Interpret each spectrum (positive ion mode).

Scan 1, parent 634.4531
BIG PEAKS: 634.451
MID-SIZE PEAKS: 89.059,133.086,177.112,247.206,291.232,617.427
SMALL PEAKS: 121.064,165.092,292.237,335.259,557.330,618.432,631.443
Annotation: Nonoxynol-9, CCCCCCCCCc1ccc(OCCOCCOCCOCCOCCOCCOCCOCCOCCO)cc1 or a close isomer (C33H60O10, [M+NH4]+). Elutes at 5.7 min.
Fragment ions: m/z 634.451 C33H64NO10+ precursor | m/z 617.427 C33H61O10+ (NH3 lost) | m/z 335.259 C21H35O3+ | m/z 291.232 C19H31O2+ | m/z 247.206 C17H27O+ | m/z 121.064 C8H9O+ | m/z 89.059 C4H9O2+
Chance of each structure for C33H60O10 [M+NH4]+: 0.42 Nonoxynol-9, CCCCCCCCCc1ccc(OCCOCCOCCOCCOCCOCCOCCOCCOCCO)cc1 | 0.08 CCCCCCC(C)(C)c1ccc(OCCOCCOCCOCCOCCOCCOCCOCCOCCO)cc1 | 0.04 CCC(C)CC(C)(CC)c1ccc(OCCOCCOCCOCCOCCOCCOCCOCCOCCO)cc1 | 0.46 other

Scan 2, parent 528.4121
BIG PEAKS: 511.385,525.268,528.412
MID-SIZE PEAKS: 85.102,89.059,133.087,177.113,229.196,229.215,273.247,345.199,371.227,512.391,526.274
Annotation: Ion C26H58NO9+, likely [M+NH4]+ of C26H54O9; structure open. Likely class: Organooxygen compounds. Elutes at 5.2 min.
Fragment ions: m/z 528.412 C26H58NO9+ precursor | m/z 511.385 C26H55O9+ (NH3 lost) | m/z 371.227 C16H35O9+ | m/z 229.215 C14H29O2+ | m/z 229.196 C17H25+ | m/z 89.059 C4H9O2+ | m/z 85.102 C6H13+
Chance of each structure for C26H54O9 [M+NH4]+: 0.45 CCCCCCCCCCOCCOCCOCCOCCOCCOCCOCCOCCO | 0.05 CC(C)CCCCCCCOCCOCCOCCOCCOCCOCCOCCOCCO | 0.04 CCCCCC(CCC)COCCOCCOCCOCCOCCOCCOCCOCCO | 0.46 other

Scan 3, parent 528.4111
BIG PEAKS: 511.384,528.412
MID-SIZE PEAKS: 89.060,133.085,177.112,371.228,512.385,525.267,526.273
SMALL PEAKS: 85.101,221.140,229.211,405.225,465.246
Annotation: Ion C26H58NO9+, likely [M+NH4]+ of C26H54O9; structure open. Likely class: Organooxygen compounds. Elutes at 5.2 min.
Fragment ions: m/z 528.412 C26H58NO9+ precursor | m/z 511.384 C26H55O9+ (NH3 lost) | m/z 371.228 C16H35O9+ | m/z 221.140 C13H19NO2+• | m/z 89.060 C4H9O2+ | m/z 85.101 C6H13+
Chance of each structure for C26H54O9 [M+NH4]+: 0.45 CCCCCCCCCCOCCOCCOCCOCCOCCOCCOCCOCCO | 0.05 CC(C)CCCCCCCOCCOCCOCCOCCOCCOCCOCCOCCO | 0.04 CCCCCC(CCC)COCCOCCOCCOCCOCCOCCOCCOCCO | 0.46 other

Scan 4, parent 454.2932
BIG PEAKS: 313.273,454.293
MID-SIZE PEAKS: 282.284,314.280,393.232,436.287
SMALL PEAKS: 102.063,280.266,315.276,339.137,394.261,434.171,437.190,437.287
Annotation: Lipid: LPE 16:0 (C21H44NO7P, [M+H]+). The spectrum gives chain length, not branching or attachment site. Elutes at 5.1 min.
Fragment ions: m/z 454.293 C21H45NO7P+ precursor | m/z 313.273 C19H37O3+

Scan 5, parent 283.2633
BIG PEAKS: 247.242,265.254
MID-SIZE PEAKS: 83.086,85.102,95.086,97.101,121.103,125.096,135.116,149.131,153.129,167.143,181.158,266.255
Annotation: The ion is C18H35O2+. Likely class: Fatty Acyls. May be an in-source fragment. Elutes at 5.7 min.
Fragment ions: m/z 265.254 C18H33O+ (H2O lost) | m/z 247.242 C18H31+ (2 H2O lost) | m/z 181.158 C12H21O+ | m/z 167.143 C11H19O+ | m/z 135.116 C10H15+ | m/z 125.096 C8H13O+ | m/z 97.101 C7H13+ | m/z 95.086 C7H11+ | m/z 85.102 C6H13+ | m/z 83.086 C6H11+

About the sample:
Organism or sample type: Homo sapiens
Instrument: maXis
Study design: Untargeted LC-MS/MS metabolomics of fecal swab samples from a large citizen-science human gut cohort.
Clinical group: unhealthy (not otherwise specified)
Extract: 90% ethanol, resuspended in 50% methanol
Material: feces
Dataset: AmericanGut3K dataset
Keywords: Fecal
